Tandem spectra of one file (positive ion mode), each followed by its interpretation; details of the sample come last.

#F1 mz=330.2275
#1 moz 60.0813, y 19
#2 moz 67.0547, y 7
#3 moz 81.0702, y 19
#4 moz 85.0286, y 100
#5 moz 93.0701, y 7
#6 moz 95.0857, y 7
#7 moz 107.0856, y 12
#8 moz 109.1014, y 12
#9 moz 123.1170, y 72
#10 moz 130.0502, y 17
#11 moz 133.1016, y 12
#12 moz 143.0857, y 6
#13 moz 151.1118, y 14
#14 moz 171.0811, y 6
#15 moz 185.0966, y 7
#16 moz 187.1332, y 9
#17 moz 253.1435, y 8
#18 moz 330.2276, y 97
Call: acylcarnitine; CAR 10:1;O; C17H31NO5; [M+H]+. Only the carbons, unsaturation and extra oxygens of the chain are known. RT = 2.5 min.
Peaks:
60.0813 = C3H10N+
67.0547 = C5H7+
81.0702 = C6H9+
85.0286 = C4H5O2+
93.0701 = C7H9+
95.0857 = C7H11+
107.0856 = C8H11+
109.1014 = C8H13+
123.1170 = C9H15+
130.0502 = C5H8NO3+
133.1016 = C10H13+
143.0857 = C11H11+
151.1118 = C10H15O+
171.0811 = C12H11O+
187.1332 = C10H19O3+
253.1435 = C14H21O4+ (C3H11NO lost)
330.2276 = precursor

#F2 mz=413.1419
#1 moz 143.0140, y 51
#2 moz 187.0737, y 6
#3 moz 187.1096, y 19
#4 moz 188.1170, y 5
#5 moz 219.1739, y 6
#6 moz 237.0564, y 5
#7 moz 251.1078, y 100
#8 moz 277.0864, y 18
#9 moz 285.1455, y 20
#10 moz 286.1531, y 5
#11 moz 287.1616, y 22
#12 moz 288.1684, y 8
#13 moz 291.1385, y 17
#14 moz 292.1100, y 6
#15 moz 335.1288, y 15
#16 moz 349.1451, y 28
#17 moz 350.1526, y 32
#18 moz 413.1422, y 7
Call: Unknown. RT = 2.5 min

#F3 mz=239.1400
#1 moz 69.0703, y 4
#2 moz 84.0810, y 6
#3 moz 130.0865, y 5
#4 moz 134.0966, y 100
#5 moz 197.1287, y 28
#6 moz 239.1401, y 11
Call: C12H19N2O3+; most likely C12H18N2O3 as [M+H]+. No structure assigned. Class: Carboxylic acids and derivatives. RT = 2.5 min.
Peaks:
69.0703 = C5H9+
84.0810 = C5H10N+
130.0865 = C6H12NO2+
134.0966 = C9H12N+
197.1287 = C10H17N2O2+ (C2H2O lost)
239.1401 = precursor
Chance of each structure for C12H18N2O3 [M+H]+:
CC(=O)NC(CCCCn1cccc1)C(=O)O (in silico) 13%
CC(=O)c1cccn1CCCCC(N)C(=O)O (in silico) 6%
not listed 81%

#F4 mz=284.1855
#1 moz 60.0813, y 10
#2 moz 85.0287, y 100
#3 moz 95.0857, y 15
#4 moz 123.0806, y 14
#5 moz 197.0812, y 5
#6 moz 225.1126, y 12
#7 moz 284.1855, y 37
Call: [M+H]+ of CAR 8:2, C15H25NO4 (rule-based lipid annotation). Double-bond position and branching are not determined. RT = 2.5 min.
Peaks:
60.0813 = C3H10N+
85.0287 = C4H5O2+
95.0857 = C7H11+
123.0806 = C8H11O+
197.0812 = C10H13O4+ (C5H13N lost)
225.1126 = C12H17O4+ (C3H9N lost)
284.1855 = precursor

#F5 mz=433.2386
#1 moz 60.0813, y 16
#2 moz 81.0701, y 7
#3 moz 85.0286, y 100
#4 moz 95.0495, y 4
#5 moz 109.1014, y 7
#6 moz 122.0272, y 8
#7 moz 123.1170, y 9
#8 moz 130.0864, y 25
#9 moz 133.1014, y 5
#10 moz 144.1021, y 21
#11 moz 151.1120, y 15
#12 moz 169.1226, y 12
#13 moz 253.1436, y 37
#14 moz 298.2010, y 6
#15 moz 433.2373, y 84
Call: C20H37N2O6S+; most likely C20H36N2O6S as [M+H]+. No structure assigned. RT = 2.5 min.
Peaks:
60.0813 = C3H10N+
81.0701 = C6H9+
85.0286 = C4H5O2+
95.0495 = C6H7O+
109.1014 = C8H13+
122.0272 = C3H8NO2S+
123.1170 = C9H15+
130.0864 = C6H12NO2+
133.1014 = C10H13+
144.1021 = C7H14NO2+
151.1120 = C10H15O+
169.1226 = C10H17O2+
253.1436 = C14H21O4+
298.2010 = C16H28NO4+
433.2373 = precursor
Chance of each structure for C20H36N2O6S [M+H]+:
CCCCCC=CC(CC(=O)OC(CC(=O)[O-])C[N+](C)(C)C)SCC(N)C(=O)O (in silico) 14%
CCCCCC=CC(CC(=O)OC(CCC(=O)[O-])[N+](C)(C)C)SCC(N)C(=O)O (in silico) 3%
not listed 83%

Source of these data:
Organism or sample type: Homo sapiens
Acquired on: Q Exactive
Preparation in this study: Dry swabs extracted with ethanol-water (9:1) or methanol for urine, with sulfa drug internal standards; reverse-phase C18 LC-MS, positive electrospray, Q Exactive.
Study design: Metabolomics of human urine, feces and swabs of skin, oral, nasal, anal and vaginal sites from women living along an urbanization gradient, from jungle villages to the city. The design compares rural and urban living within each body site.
Material: urine
Clinical group: healthy
Method: C18 positive ESI, Q Exactive
Extract: methanol
Project: Amerindians UrbanizationGradient
